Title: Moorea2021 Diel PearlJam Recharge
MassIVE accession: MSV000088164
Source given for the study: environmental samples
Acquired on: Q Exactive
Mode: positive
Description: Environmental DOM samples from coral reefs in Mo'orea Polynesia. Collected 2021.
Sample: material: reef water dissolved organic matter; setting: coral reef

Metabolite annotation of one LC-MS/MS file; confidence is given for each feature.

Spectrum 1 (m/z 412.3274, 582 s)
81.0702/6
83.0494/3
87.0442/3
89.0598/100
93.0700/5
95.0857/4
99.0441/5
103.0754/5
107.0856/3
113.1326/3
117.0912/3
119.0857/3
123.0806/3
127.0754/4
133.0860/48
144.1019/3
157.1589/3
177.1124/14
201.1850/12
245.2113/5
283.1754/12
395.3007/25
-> Main product ions: 395.3007 C20H43O7+, 283.1754 C12H27O7+, 201.1850 C12H25O2+, 177.1124 C8H17O4+, 133.0860 C6H13O3+, 89.0598 C4H9O2+. C20H46NO7+; most likely C20H42O7 as [M+NH4]+. No structure assigned. Class: Organooxygen compounds.
Structure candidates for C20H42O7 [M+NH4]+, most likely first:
- CCCCCCCCOCCOCCOCCOCCOCCOCCO: 38%
- CCCCC(CC)COCCOCCOCCOCCOCCOCCO: 4%
- not listed: 58%

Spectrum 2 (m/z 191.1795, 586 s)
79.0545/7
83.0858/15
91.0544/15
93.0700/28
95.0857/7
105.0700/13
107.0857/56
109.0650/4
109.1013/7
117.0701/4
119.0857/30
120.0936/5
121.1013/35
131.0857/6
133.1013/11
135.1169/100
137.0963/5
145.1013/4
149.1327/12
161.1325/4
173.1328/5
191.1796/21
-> The ion is C14H23+.

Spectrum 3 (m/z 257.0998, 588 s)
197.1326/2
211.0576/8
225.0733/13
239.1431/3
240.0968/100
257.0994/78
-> Fragments: 225.0733 C15H13S+, 211.0576 C14H11S+. C16H17OS+; most likely C16H16OS as [M+H]+. No structure assigned.
Structure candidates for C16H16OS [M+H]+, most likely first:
- 3-ethyl-8-methyl-6H-benzo[c]thiochromene 5-oxide, CCc1ccc2c(c1)S(=O)Cc1cc(C)ccc1-2: 4%
- 2,9,9-trimethylthioxanthene 10-oxide, Cc1ccc2c(c1)C(C)(C)c1ccccc1S2=O: 3%
- CCc1ccc2c(c1)S(=O)c1cc(CC)ccc1-2 (in silico): 3%
- not listed: 90%

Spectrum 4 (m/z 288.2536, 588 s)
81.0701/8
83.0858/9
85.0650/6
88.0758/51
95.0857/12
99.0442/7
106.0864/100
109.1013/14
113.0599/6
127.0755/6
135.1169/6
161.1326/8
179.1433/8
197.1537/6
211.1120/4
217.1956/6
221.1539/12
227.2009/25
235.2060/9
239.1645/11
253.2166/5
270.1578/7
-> Main product ions: 227.2009 C14H27O2+, 109.1013 C8H13+, 106.0864 C4H12NO2+, 95.0857 C7H11+, 88.0758 C4H10NO+, 83.0858 C6H11+. C16H34NO3+; most likely C16H33NO3 as [M+H]+. No structure assigned.
Structure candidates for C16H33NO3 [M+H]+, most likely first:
- Lauryl diethanolamide, CCCCCCCCCCCC(=O)N(CCO)CCO: 48%
- not listed: 52%

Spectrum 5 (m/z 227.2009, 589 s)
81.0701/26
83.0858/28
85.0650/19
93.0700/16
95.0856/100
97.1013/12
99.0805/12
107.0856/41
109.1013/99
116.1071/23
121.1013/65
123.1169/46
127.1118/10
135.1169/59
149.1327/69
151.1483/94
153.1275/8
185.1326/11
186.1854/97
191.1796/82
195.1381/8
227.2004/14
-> C14H27O2+; most likely C14H26O2 as [M+H]+. No structure assigned.

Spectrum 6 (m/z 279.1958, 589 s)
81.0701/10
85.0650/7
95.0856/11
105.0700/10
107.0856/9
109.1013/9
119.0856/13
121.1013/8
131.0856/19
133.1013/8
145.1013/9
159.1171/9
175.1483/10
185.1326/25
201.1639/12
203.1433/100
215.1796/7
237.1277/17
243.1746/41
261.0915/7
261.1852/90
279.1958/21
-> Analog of parthenolide (C=C1C(=O)OC2C1CCC(C)=CCCC1(C)OC21); mass difference +30.0470, +C2H6. That gives C17H26O3 ([M+H]+). The link is tentative.

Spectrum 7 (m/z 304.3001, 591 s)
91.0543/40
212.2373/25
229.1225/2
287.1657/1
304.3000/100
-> The ion is C21H38N+. Class: Benzene and substituted derivatives.

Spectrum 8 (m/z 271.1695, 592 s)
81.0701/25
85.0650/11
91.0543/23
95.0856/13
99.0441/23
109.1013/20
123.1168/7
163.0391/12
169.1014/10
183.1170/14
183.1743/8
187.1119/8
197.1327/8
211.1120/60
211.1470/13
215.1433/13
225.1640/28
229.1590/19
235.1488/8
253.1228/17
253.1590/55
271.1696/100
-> The ion is C18H23O2+.

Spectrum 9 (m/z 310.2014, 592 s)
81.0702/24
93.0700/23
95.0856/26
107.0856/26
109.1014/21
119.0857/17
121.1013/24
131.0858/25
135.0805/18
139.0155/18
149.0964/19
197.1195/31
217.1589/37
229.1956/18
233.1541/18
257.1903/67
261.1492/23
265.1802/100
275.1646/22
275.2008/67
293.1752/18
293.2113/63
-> The ion is C17H28NO4+.

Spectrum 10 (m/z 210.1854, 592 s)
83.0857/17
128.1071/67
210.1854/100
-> C13H24NO+; most likely C13H23NO as [M+H]+. No structure assigned.

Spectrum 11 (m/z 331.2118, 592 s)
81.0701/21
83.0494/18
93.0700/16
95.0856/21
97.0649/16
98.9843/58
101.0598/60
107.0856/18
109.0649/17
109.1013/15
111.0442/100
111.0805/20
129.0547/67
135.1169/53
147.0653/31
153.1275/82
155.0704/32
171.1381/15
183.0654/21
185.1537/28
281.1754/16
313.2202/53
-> C17H31O6+; most likely C17H30O6 as [M+H]+. No structure assigned. Class: Fatty Acyls.

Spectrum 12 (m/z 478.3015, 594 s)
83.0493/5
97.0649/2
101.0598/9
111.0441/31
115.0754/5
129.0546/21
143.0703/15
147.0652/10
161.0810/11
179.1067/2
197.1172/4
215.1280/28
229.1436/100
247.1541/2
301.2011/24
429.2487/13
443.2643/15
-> Fragment formulas: 229.1436 C12H21O4+, 111.0441 C6H7O2+. C23H44NO9+; most likely C23H40O9 as [M+NH4]+. No structure assigned.

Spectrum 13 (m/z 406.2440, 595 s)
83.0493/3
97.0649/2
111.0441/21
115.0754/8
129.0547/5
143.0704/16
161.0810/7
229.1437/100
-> Peaks explained: 229.1437 C12H21O4+, 143.0704 C7H11O3+, 115.0754 C6H11O2+, 111.0441 C6H7O2+. C19H36NO8+; most likely C19H32O8 as [M+NH4]+. No structure assigned.
Structure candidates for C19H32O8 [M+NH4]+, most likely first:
- COC(=O)CCCCC(=O)OCC(C)(C)COC(=O)CCCCC(=O)OC (in silico): 12%
- not listed: 88%

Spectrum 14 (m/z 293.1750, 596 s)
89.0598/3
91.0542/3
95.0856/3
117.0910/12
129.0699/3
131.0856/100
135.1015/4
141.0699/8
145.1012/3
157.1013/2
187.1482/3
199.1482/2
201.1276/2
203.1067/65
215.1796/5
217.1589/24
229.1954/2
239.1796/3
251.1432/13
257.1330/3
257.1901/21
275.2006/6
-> Peaks explained: 217.1589 C15H21O+, 203.1067 C13H15O2+, 131.0856 C10H11+. C17H25O4+; most likely C17H24O4 as [M+H]+. No structure assigned.

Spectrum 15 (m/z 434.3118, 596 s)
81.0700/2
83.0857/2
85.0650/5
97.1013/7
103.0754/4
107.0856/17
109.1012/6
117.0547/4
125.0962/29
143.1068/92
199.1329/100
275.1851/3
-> Fragment formulas: 199.1329 C11H19O3+, 143.1068 C8H15O2+. C22H44NO7+; most likely C22H40O7 as [M+NH4]+. No structure assigned.

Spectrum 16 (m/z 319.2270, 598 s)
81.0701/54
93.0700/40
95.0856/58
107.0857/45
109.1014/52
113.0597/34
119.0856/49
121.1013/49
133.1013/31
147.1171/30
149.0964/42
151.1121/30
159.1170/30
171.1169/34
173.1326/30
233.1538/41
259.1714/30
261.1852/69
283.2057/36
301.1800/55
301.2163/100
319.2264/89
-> Fragments: 301.2163 C20H29O2+, 261.1852 C17H25O2+, 119.0856 C9H11+, 109.1014 C8H13+, 95.0856 C7H11+, 81.0701 C6H9+. The ion is C20H31O3+.

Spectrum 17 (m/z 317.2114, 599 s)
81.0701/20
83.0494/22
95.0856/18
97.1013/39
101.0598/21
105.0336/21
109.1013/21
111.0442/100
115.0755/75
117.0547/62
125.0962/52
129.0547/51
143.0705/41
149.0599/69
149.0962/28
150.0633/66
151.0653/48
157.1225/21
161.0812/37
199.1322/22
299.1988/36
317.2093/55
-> Not annotated.

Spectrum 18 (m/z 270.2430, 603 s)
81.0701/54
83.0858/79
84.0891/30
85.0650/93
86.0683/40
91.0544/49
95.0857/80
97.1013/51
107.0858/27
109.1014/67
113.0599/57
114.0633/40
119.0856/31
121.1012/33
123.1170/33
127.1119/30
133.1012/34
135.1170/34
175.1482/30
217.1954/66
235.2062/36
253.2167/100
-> The ion is C16H32NO2+.

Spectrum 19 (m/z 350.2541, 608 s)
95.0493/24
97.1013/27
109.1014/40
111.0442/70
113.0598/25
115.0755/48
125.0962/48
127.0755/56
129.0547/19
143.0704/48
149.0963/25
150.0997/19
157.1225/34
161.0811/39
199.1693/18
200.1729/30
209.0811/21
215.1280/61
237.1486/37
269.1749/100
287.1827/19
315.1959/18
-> C17H36NO6+; most likely C17H32O6 as [M+NH4]+. No structure assigned.

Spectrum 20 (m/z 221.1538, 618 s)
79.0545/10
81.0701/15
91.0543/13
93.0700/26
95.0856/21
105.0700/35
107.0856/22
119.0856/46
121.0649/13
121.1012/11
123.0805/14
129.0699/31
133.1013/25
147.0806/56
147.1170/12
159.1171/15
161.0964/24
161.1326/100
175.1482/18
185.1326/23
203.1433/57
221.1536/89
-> Level 3: related to the [M+H-H2O]+ ion of Walleminone, C=C1CC(O)C(O)C(C)C(=O)CC2C1CC2(C)C, with -CH2 (-14.0157 Da). That gives C14H21O2+. The scaffold is a hypothesis.
